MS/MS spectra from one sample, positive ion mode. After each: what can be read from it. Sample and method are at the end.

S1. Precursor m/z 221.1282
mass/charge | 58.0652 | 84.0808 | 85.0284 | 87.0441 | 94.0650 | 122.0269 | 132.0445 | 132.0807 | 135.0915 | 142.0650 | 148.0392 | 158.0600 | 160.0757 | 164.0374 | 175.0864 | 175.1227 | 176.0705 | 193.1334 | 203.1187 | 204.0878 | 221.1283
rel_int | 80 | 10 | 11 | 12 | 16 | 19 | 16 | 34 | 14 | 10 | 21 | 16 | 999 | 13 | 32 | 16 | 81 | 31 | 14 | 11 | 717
ion | C3H8N+ | - | - | - | - | - | - | - | - | - | - | - | C10H10NO+ loss of C2H7NO | - | - | - | C10H10NO2+ loss of C2H7N | - | - | - | C12H17N2O2+ (precursor)
-> Likely formula C12H16N2O2 ([M+H]+, ion C12H17N2O2+). Likely class: Indoles and derivatives. Energy setting: 30.
Chance of each structure for C12H16N2O2 [M+H]+: Bufotenin oxide, C[N+](C)([O-])CCc1c[nH]c2ccc(O)cc12 (0.27) | 3-[2-(2-hydroxyethylamino)ethyl]-1H-indol-5-ol, OCCNCCc1c[nH]c2ccc(O)cc12 (0.13) | 3-[2-(1-hydroxyethylamino)ethyl]-1H-indol-5-ol, CC(O)NCCc1c[nH]c2ccc(O)cc12 (0.11) | something else (0.49)

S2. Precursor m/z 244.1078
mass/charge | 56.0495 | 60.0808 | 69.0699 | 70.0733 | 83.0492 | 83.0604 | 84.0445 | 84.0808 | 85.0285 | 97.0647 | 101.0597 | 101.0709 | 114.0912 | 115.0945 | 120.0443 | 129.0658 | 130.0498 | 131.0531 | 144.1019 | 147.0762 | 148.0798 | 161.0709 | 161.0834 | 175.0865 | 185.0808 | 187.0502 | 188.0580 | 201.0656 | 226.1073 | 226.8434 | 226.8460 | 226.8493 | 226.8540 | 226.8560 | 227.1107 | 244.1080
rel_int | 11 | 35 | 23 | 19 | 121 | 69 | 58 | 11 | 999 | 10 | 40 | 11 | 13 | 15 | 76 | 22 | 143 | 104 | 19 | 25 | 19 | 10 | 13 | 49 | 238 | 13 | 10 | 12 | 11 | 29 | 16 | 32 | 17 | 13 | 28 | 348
ion | - | - | - | - | C5H7O+ | C4H7N2+ | C4H6NO+ | - | C4H5O2+ | - | C5H9O2+ | - | - | - | C7H6NO+ | - | - | - | - | - | - | - | - | C10H11N2O+ loss of C3H3NO | - | - | - | - | - | - | - | - | - | - | - | C13H14N3O2+ (precursor)
-> Ion formula C13H14N3O2+; adduct and structure open. This ion alone may not settle the call. Energy setting: 30.

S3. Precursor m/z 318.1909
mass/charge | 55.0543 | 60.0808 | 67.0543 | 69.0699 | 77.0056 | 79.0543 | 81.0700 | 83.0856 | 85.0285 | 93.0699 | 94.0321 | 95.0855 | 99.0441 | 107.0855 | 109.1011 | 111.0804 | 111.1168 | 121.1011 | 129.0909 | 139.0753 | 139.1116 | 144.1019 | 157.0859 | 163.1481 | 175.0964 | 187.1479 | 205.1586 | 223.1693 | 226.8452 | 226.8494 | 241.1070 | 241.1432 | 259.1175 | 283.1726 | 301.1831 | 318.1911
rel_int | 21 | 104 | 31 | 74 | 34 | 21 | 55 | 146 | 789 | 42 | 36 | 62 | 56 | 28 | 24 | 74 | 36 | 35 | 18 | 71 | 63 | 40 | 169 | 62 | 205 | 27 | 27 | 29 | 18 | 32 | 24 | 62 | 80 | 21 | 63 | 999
ion | - | C3H10N+ | - | C5H9+ | - | - | C6H9+ | C6H11+ | C4H5O2+ | C7H9+ | - | C7H11+ | C5H7O2+ | - | - | C7H11O+ | C8H15+ | C9H13+ | - | C8H11O2+ | C9H15O+ | C7H14NO2+ | C8H13O3+ | C12H19+ | C8H15O4+ | - | - | - | - | - | - | C13H21O4+ loss of C2H7NO2 | C12H19O6+ loss of C3H9N | - | - | C15H28NO6+ (precursor)
-> CAR 8:1;O2, C15H27NO6, [M+H]+; acylcarnitine by its class-specific fragments. Energy setting: 30.

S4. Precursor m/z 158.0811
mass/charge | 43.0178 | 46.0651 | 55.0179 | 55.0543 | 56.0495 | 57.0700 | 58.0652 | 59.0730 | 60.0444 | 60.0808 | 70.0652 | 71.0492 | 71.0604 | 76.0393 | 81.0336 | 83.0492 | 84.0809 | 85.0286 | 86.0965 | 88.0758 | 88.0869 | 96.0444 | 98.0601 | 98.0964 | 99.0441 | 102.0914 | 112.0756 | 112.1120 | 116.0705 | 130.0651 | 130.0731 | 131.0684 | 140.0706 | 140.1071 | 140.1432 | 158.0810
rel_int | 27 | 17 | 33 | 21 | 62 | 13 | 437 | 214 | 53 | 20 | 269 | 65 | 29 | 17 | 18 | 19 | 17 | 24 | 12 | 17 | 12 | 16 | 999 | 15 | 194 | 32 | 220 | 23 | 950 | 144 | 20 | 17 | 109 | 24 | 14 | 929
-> Not annotated. Energy setting: 30.

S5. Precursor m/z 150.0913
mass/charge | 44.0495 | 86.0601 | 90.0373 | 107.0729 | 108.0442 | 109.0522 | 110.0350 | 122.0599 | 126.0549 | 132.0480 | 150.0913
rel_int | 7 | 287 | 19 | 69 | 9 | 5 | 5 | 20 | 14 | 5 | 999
ion | - | C4H8NO+ loss of C5H4 | - | C7H9N+• | - | - | - | C7H8NO+ loss of C2H4 | - | - | C9H12NO+ (precursor)
-> Best ion formula, uncertain: C9H12NO+. Energy setting: 30.

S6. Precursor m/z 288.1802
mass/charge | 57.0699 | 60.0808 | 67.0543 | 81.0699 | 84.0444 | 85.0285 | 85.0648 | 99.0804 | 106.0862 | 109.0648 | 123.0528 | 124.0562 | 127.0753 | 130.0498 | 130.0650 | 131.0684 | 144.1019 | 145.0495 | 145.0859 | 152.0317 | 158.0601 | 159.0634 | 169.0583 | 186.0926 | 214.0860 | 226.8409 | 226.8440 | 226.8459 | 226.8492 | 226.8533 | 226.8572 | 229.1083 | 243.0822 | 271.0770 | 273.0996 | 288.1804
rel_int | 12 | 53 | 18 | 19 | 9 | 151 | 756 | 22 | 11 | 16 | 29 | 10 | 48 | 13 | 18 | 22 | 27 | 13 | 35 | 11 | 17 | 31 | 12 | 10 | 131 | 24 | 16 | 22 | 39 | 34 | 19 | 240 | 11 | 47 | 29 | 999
ion | - | C3H10N+ | - | - | - | C4H5O2+ | C5H9O+ | - | - | - | - | - | C7H11O2+ | - | - | - | - | - | C7H13O3+ | - | - | - | - | - | - | - | - | - | - | - | - | - | - | - | - | C14H26NO5+ (precursor)
-> Ion formula C14H26NO5+; adduct and structure open. Energy setting: 30.

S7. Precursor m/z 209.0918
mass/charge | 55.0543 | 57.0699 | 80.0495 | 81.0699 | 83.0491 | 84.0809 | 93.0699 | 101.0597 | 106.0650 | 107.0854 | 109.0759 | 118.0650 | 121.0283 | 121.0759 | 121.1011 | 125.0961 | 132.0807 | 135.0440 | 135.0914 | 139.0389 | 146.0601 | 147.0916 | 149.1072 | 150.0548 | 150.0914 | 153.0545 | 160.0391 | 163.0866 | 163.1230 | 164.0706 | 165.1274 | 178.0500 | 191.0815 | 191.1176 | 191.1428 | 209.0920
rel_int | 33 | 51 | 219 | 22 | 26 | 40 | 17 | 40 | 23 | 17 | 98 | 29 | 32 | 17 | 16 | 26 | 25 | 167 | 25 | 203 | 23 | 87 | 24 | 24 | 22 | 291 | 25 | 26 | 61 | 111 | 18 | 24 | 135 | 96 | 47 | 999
ion | C4H7+ | C4H9+ | C5H6N+ | C6H9+ | C5H7O+ | C5H10N+ | C7H9+ | C5H9O2+ | C7H8N+ | C8H11+ | C6H9N2+ | C8H8N+ loss of C2H5NO3 | C7H5O2+ loss of C3H8N2O | C7H9N2+ loss of C3H4O3 | C9H13+ loss of CN2O3 | C8H13O+ loss of C2N2O2 | C9H10N+ loss of CH3NO3 | C8H7O2+ loss of C2H6N2O | C8H11N2+ loss of C2H2O3 | C7H7O3+ loss of C3H6N2 | C9H8NO+ loss of CH5NO2 | C9H11N2+ loss of CH2O3 | - | C8H8NO2+ loss of C2H5NO | C9H12NO+ loss of CHNO2 | C8H9O3+ loss of C2H4N2 | C9H6NO2+ loss of CH7NO | C9H11N2O+ loss of CH2O2 | - | C9H10NO2+ loss of CH3NO | - | C9H8NO3+ loss of CH5N | C10H11N2O2+ loss of H2O | - | - | C10H13N2O3+ (precursor)
-> Ion formula C10H13N2O3+; adduct and structure open. Energy setting: 30.

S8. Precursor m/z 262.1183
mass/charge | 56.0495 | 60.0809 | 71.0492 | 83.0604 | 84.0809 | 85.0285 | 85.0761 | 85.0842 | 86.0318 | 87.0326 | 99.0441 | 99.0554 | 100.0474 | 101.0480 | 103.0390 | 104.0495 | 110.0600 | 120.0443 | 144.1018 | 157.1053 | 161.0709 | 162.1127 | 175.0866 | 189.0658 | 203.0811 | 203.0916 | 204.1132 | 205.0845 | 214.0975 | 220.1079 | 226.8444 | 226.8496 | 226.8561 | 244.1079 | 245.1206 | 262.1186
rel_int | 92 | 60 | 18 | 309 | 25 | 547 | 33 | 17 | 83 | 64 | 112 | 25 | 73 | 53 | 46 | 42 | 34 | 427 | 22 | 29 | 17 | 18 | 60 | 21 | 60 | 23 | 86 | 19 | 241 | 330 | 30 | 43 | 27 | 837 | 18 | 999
ion | C3H6N+ | C3H10N+ | - | C4H7N2+ | - | C4H5O2+ | - | - | - | - | C5H7O2+ | - | - | - | C4H7O3+ | C7H6N+ | C6H8NO+ | C7H6NO+ | - | - | - | - | C10H11N2O+ loss of C3H5NO2 | - | C11H11N2O2+ loss of C2H5NO | - | C11H14N3O+ loss of C2H2O2 | - | C12H12N3O+ loss of CH4O2 | C11H14N3O2+ loss of C2H2O | - | - | - | C13H14N3O2+ loss of H2O | - | C13H16N3O3+ (precursor)
-> Likely formula C13H15N3O3 ([M+H]+, ion C13H16N3O3+). Likely class: Azoles. Energy setting: 30.
Chance of each structure for C13H15N3O3 [M+H]+: CC(=O)Nc1c(C)n(C)n(-c2cccc(O)c2)c1=O (in silico) (0.12) | CC(=O)Nc1c(C)n(C)n(-c2ccccc2O)c1=O (in silico) (0.05) | something else (0.83)

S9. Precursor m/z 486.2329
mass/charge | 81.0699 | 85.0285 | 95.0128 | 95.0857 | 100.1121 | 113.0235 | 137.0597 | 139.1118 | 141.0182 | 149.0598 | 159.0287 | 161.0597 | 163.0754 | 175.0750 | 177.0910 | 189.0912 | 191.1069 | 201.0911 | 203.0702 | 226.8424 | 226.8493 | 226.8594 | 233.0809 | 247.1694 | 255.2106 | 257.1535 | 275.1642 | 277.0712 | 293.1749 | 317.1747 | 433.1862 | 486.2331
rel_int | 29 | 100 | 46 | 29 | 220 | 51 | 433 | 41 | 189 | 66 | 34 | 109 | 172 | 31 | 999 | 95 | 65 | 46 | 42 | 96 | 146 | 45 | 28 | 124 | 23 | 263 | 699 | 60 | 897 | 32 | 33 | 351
ion | - | C4H5O2+ | C5H3O2+ | - | - | C5H5O3+ | C8H9O2+ | C9H15O+ | C6H5O4+ | C9H9O2+ | - | C10H9O2+ | C10H11O2+ | - | C11H13O2+ | C12H13O2+ | C12H15O2+ | C13H13O2+ | C12H11O3+ | - | - | - | - | C16H23O2+ | - | C17H21O2+ | C17H23O3+ | - | C17H25O4+ | - | - | C23H36NO10+ (precursor)
-> Ion formula C23H36NO10+; adduct and structure open. Energy setting: 30.

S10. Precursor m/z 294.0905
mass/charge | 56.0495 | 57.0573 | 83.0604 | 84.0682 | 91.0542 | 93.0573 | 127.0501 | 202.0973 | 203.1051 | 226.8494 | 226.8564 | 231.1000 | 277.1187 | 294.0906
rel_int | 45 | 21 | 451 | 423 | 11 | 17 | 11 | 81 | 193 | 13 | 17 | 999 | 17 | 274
ion | C3H6N+ | - | C4H7N2+ | - | - | - | - | C11H12N3O+ loss of C2H4O2S | C11H13N3O+• | - | - | C12H13N3O2+• | - | C13H16N3O3S+ (precursor)
-> Likely formula C13H15N3O3S ([M+H]+, ion C13H16N3O3S+). Energy setting: 30.

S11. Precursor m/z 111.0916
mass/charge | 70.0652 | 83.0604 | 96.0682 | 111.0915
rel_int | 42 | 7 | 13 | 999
ion | C4H8N+ loss of C2H3N | C4H7N2+ loss of C2H4 | - | C6H11N2+ (precursor)
-> Ion formula C6H11N2+; adduct and structure open. Energy setting: 30.

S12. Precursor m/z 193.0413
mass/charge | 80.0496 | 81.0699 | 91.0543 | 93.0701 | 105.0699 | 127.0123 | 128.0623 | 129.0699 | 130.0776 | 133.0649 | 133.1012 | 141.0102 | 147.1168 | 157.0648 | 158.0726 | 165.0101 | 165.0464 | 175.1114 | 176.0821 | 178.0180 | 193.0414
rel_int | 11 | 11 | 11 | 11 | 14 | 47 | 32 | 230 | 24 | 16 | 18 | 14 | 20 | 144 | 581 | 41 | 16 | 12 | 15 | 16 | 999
ion | - | - | - | - | - | - | - | C10H9+ loss of CHClO | - | - | - | - | - | C11H9O+ loss of HCl | C11H10O+• | C9H6ClO+ loss of C2H4 | - | - | - | - | C11H10ClO+ (precursor)
-> Ion formula C11H10ClO+; adduct and structure open. Energy setting: 30.
Chance of each structure for C11H11ClO2 [M+H-H2O]+: 2-(7-chloro-1-benzofuran-2-yl)propan-2-ol, CC(C)(O)c1cc2cccc(Cl)c2o1 (0.09) | 1-(7-chloro-1-benzofuran-2-yl)propan-1-ol, CCC(O)c1cc2cccc(Cl)c2o1 (0.06) | 2-(4-chloro-1-benzofuran-2-yl)propan-2-ol, CC(C)(O)c1cc2c(Cl)cccc2o1 (0.06) | something else (0.79)

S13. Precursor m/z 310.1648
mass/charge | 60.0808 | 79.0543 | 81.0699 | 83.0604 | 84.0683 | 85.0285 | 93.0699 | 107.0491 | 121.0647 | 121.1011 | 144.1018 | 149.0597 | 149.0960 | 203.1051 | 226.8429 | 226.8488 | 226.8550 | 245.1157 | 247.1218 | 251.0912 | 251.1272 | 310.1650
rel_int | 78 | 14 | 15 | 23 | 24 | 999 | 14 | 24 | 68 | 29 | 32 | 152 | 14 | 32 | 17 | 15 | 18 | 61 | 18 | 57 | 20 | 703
ion | C3H10N+ | - | - | - | - | C4H5O2+ | - | - | C8H9O+ | - | - | C9H9O2+ | - | - | - | - | - | - | - | C13H15O5+ loss of C3H9N | - | C16H24NO5+ (precursor)
-> Ion formula C16H24NO5+; adduct and structure open. Energy setting: 30.

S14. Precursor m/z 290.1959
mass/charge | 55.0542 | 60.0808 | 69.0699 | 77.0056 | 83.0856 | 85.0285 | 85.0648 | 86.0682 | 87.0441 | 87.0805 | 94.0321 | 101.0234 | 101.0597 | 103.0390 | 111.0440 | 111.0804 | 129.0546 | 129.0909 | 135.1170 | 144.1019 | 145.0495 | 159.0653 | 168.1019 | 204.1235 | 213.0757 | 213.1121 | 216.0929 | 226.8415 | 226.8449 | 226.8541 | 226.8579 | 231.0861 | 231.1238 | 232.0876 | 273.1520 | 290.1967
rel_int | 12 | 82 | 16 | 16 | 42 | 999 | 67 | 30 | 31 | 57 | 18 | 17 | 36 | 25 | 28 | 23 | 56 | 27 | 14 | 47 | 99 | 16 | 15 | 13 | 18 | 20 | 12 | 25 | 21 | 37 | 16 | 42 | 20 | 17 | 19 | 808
ion | - | C3H10N+ | - | - | C6H11+ | C4H5O2+ | C5H9O+ | - | - | C5H11O+ | - | - | - | - | - | - | C6H9O3+ | - | - | C7H14NO2+ | C6H9O4+ | - | - | - | - | - | - | - | - | - | - | - | - | - | - | C14H28NO5+ (precursor)
-> Level 3: CAR 7:0;O | C14H27NO5 | [M+H]+. Energy setting: 30.

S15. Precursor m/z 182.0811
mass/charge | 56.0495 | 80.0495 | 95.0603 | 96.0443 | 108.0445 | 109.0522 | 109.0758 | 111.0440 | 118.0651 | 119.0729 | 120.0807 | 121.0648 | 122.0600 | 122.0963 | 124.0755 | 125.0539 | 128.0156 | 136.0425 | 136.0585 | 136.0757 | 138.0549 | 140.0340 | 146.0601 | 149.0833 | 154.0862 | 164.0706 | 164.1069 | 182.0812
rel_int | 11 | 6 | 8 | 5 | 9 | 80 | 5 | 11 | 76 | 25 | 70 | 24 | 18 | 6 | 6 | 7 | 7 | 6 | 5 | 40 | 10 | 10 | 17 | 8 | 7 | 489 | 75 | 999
ion | - | - | - | - | - | C6H7NO+• | - | - | C8H8N+ loss of CH2O2 + H2O | - | C8H10N+ loss of CH2O3 | C8H9O+ loss of CH3NO2 | - | - | - | - | - | - | - | C8H10NO+ loss of CH2O2 | - | - | - | - | - | C9H10NO2+ loss of H2O | - | C9H12NO3+ (precursor)
-> Ion formula C9H12NO3+; adduct and structure open. Possibly formed in the source. Energy setting: 30.

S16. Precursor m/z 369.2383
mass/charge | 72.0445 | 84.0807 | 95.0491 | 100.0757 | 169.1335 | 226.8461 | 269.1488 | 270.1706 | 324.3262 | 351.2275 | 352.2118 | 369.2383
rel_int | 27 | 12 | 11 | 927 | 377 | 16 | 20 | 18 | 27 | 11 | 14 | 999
ion | - | - | - | C5H10NO+ | C9H17N2O+ | - | - | - | - | - | - | C19H33N2O5+ (precursor)
-> Best ion formula, uncertain: C19H33N2O5+. Energy setting: 30.

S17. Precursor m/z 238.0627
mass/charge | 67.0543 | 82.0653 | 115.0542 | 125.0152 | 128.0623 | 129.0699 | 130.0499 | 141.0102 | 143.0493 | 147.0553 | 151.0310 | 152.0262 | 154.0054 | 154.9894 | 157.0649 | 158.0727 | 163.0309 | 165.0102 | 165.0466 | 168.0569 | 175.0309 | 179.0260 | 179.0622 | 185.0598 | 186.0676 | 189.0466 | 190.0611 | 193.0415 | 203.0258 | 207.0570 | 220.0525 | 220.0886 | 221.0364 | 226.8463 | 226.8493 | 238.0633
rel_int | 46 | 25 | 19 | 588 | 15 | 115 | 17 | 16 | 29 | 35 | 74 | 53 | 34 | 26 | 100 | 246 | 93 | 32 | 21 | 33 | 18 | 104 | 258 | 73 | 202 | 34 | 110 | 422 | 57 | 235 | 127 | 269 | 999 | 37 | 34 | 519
ion | C5H7+ | - | - | C7H6Cl+ | - | C10H9+ | - | - | - | - | C9H8Cl+ loss of C3H5NO2 | C8H7ClN+ loss of C4H6O2 | - | - | C11H9O+ loss of CH4ClNO | - | C10H8Cl+ loss of C2H5NO2 | - | - | - | - | C10H8ClO+ loss of C2H5NO | C11H12Cl+ loss of CHNO2 | - | - | - | - | C11H10ClO+ loss of CH3NO | C12H8ClO+ loss of H2O + NH3 | - | C12H11ClNO+ loss of H2O | - | C12H10ClO2+ loss of NH3 | - | - | C12H13ClNO2+ (precursor)
-> Ion formula C12H13ClNO2+; adduct and structure open. Energy setting: 30.

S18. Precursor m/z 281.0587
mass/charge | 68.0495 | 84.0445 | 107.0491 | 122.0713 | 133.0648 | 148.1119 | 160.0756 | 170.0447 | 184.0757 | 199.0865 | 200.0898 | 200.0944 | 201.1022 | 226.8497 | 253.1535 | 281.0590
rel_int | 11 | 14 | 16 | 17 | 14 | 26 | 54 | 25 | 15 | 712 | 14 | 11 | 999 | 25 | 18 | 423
ion | - | - | - | - | - | - | C10H10NO+ | - | - | C12H11N2O+ loss of H2O3S | - | - | C12H13N2O+ loss of SO3 | - | - | C12H13N2O4S+ (precursor)
-> Likely formula C12H12N2O4S ([M+H]+, ion C12H13N2O4S+). Energy setting: 30.
